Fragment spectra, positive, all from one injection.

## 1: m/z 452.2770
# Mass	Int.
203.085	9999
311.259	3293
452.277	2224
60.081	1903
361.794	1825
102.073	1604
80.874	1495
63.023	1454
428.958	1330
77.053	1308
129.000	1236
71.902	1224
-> Level 3: LPE 16:1 | C21H42NO7P | [M+H]+. Elutes at 244 s. Collision energy 21.
Assigned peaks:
452.277 C21H43NO7P+ precursor
311.259 C19H35O3+
203.085 C16H11+
63.023 C5H3+

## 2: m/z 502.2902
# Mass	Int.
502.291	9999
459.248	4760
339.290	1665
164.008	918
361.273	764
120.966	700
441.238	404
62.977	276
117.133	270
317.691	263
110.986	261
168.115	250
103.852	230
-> Level 3: C23H46NO7P | [M+Na]+ | LPE 18:1 or isomer. The chain is known only by its carbons and double bonds. Belongs to lysophosphatidylethanolamine. Elutes at 282 s. Collision energy 21.
Assigned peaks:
502.291 C23H46NNaO7P+ precursor
459.248 C21H41NaO7P+
441.238 C21H39NaO6P+
339.290 C21H39O3+
164.008 C2H8NNaO4P+

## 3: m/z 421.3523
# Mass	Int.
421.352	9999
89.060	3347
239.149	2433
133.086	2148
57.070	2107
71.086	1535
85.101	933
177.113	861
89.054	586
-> Composition C23H49O6+; not identified further. Class: Organooxygen compounds. Elutes at 266 s. Collision energy 21.
Assigned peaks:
421.352 C23H49O6+ precursor
239.149 C10H23O6+
85.101 C6H13+
71.086 C5H11+
57.070 C4H9+

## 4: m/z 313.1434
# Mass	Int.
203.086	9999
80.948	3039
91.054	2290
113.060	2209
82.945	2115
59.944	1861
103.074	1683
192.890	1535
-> Composition C19H21O4+; not identified further. Elutes at 128 s. Collision energy 21.
Assigned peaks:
203.086 C16H11+
113.060 C6H9O2+
91.054 C7H7+

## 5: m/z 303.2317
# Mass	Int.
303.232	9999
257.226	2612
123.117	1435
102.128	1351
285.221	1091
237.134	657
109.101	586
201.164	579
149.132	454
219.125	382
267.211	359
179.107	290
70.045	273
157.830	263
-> Composition C20H31O2+; not identified further. Elutes at 282 s. Collision energy 21.
Assigned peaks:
303.232 C20H31O2+ precursor
285.221 C20H29O+
267.211 C20H27+
257.226 C19H29+
201.164 C15H21+
179.107 C11H15O2+
149.132 C11H17+
123.117 C9H15+
109.101 C8H13+
Structure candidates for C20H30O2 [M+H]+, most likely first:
(5xi,9xi,13alpha)-Pimara-7,15-dien-18-oic acid, C=CC1(C)CCC2C(=CCC3C(C)(C(=O)O)CCCC23C)C1 16%
not listed 84%

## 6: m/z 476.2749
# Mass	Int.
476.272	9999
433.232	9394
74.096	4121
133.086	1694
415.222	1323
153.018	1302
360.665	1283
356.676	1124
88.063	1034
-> Composition C21H44NNaO7P+; not identified further. Class: Glycerophospholipids. Elutes at 276 s. Collision energy 21.
Assigned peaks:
476.272 C21H44NNaO7P+ precursor
433.232 C19H39NaO7P+
415.222 C19H37NaO6P+
153.018 C7H5O4+
133.086 C6H13O3+
74.096 C4H12N+

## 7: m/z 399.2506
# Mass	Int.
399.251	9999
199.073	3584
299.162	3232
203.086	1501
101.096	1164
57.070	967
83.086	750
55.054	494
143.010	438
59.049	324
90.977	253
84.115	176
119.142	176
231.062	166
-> Putatively Tri(butoxyethyl)phosphate (C18H39O7P, [M+H]+): CCCCOCCOP(=O)(OCCOCCCC)OCCOCCCC. (Organic acids and derivatives / Organic phosphoric acids and derivatives). Elutes at 202 s. Collision energy 21.
Assigned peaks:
399.251 C18H40O7P+ precursor
299.162 C12H28O6P+
199.073 C6H16O5P+
143.010 C2H8O5P+
101.096 C6H13O+
83.086 C6H11+
59.049 C3H7O+
57.070 C4H9+
55.054 C4H7+

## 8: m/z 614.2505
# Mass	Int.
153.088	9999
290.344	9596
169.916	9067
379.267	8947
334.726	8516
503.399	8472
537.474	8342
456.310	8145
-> No annotation. Elutes at 151 s. Collision energy 21.

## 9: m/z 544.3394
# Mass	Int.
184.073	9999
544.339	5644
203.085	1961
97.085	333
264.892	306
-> Composition C28H51NO7P+; not identified further. Class: Glycerophospholipids. Elutes at 252 s. Collision energy 21.
Assigned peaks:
544.339 C28H51NO7P+ precursor
203.085 C16H11+
184.073 C5H15NO4P+

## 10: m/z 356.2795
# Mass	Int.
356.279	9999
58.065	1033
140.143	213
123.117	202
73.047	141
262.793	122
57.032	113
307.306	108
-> C20H38NO4+; most likely C20H37NO4 as [M+H]+. No structure assigned. Class: Fatty Acyls. Elutes at 97 s. Collision energy 21.
Assigned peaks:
356.279 C20H38NO4+ precursor
140.143 C9H18N+
123.117 C9H15+
58.065 C3H8N+
Structure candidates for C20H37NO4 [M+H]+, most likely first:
COC(=O)CCCCCCCCC(=O)OC1CC(C)(C)NC(C)(C)C1 (in silico) 11%
CCC(C)(CC(C)(C)C(=O)OC)C(=O)OC1CC(C)(C)NC(C)(C)C1 3%
not listed 86%

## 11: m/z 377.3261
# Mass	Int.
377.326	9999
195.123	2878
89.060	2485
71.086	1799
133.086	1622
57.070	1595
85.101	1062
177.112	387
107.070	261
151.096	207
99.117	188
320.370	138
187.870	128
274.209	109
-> Composition C21H45O5+; not identified further. Class: Organooxygen compounds. Elutes at 273 s. Collision energy 21.
Assigned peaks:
377.326 C21H45O5+ precursor
195.123 C8H19O5+
151.096 C6H15O4+
107.070 C4H11O3+
99.117 C7H15+
85.101 C6H13+
71.086 C5H11+
57.070 C4H9+

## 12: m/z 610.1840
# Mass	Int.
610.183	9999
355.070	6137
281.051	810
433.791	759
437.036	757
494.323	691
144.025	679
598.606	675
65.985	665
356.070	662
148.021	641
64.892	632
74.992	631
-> Not annotated. Elutes at 209 s. Collision energy 21.

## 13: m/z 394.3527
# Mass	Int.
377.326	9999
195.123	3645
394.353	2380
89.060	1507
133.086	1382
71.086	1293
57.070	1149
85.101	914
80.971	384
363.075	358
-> C21H48NO5+; most likely C21H44O5 as [M+NH4]+. No structure assigned. Class: Organooxygen compounds. Elutes at 273 s. Collision energy 21.
Assigned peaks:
394.353 C21H48NO5+ precursor
377.326 C21H45O5+
195.123 C8H19O5+
85.101 C6H13+
71.086 C5H11+
57.070 C4H9+
Structure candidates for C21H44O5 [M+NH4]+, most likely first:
2-[2-[2-(2-tridecoxyethoxy)ethoxy]ethoxy]ethanol, CCCCCCCCCCCCCOCCOCCOCCOCCO 26%
2-[2-[2-[2-(11-methyldodecoxy)ethoxy]ethoxy]ethoxy]ethanol, CC(C)CCCCCCCCCCOCCOCCOCCOCCO 3%
not listed 71%

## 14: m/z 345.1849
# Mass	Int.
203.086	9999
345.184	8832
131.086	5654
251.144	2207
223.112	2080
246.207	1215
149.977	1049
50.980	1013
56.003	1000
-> Tentative composition C24H25O2+. Elutes at 188 s. Collision energy 21.
Assigned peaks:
345.184 C24H25O2+ precursor
251.144 C18H19O+
223.112 C16H15O+
203.086 C16H11+
131.086 C10H11+

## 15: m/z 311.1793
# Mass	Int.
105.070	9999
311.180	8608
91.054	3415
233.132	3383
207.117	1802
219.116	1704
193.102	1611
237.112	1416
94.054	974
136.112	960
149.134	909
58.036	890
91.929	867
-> Tentative composition C24H23+. Elutes at 259 s. Collision energy 21.
Assigned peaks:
311.180 C24H23+ precursor
233.132 C18H17+
219.116 C17H15+
207.117 C16H15+
193.102 C15H13+
105.070 C8H9+
91.054 C7H7+

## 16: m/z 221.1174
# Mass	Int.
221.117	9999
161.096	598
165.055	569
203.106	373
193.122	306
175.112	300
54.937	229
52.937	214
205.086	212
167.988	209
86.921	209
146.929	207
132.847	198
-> Composition C13H17O3+; not identified further. Elutes at 118 s. Collision energy 21.
Assigned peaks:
221.117 C13H17O3+ precursor
205.086 C12H13O3+
203.106 C13H15O2+
193.122 C12H17O2+
175.112 C12H15O+
165.055 C9H9O3+
161.096 C11H13O+

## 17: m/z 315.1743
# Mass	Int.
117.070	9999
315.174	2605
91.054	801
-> Tentative composition C23H23O+. Elutes at 271 s. Collision energy 21.
Assigned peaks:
315.174 C23H23O+ precursor
117.070 C9H9+
91.054 C7H7+

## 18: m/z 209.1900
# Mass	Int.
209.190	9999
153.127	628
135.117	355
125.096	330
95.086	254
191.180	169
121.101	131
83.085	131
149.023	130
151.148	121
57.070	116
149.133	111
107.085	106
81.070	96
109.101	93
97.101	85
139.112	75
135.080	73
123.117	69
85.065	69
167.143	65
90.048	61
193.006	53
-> Composition C14H25O+; not identified further. Elutes at 137 s. Collision energy 21.
Assigned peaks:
209.190 C14H25O+ precursor
191.180 C14H23+
167.143 C11H19O+
153.127 C10H17O+
151.148 C11H19+
149.133 C11H17+
139.112 C9H15O+
135.117 C10H15+
125.096 C8H13O+
123.117 C9H15+
121.101 C9H13+
109.101 C8H13+
107.085 C8H11+
97.101 C7H13+
95.086 C7H11+
85.065 C5H9O+
83.085 C6H11+
81.070 C6H9+
57.070 C4H9+

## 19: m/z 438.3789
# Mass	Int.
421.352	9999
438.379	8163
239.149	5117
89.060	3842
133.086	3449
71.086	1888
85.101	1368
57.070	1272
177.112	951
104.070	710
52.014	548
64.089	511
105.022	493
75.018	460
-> C23H52NO6+; most likely C23H48O6 as [M+NH4]+. No structure assigned. Class: Organooxygen compounds. Elutes at 269 s. Collision energy 21.
Assigned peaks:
438.379 C23H52NO6+ precursor
421.352 C23H49O6+
239.149 C10H23O6+
85.101 C6H13+
71.086 C5H11+
57.070 C4H9+
Structure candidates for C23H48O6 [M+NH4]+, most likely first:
2-[2-[2-[2-(2-tridecoxyethoxy)ethoxy]ethoxy]ethoxy]ethanol, CCCCCCCCCCCCCOCCOCCOCCOCCOCCO 30%
not listed 70%

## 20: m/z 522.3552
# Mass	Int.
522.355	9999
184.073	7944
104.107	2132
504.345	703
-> Fragments are those of a lysophosphatidylcholine. Mass fits LPC 18:1, C26H52NO7P, as [M+H]+. Elutes at 283 s. Collision energy 21.
Assigned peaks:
522.355 C26H53NO7P+ precursor
504.345 C26H51NO6P+
184.073 C5H15NO4P+
104.107 C5H14NO+

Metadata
Sample origin: Homo sapiens; human cytomegalovirus
MS platform: Thermo Orbitrap Exploris 240
This injection: strain: primary human foreskin fibroblasts (HFF); time: 72 hours post infection; material: cultured primary fibroblast cells; treatment: HCMV infection with vehicle (water); method: positive mode, reversed phase C18; dna synthesis inhibtor: H20 Time
Data set: Measuring PC lipids in HCMV infected fibroblasts treated with phosphonoacetic acid (PAA).
Repository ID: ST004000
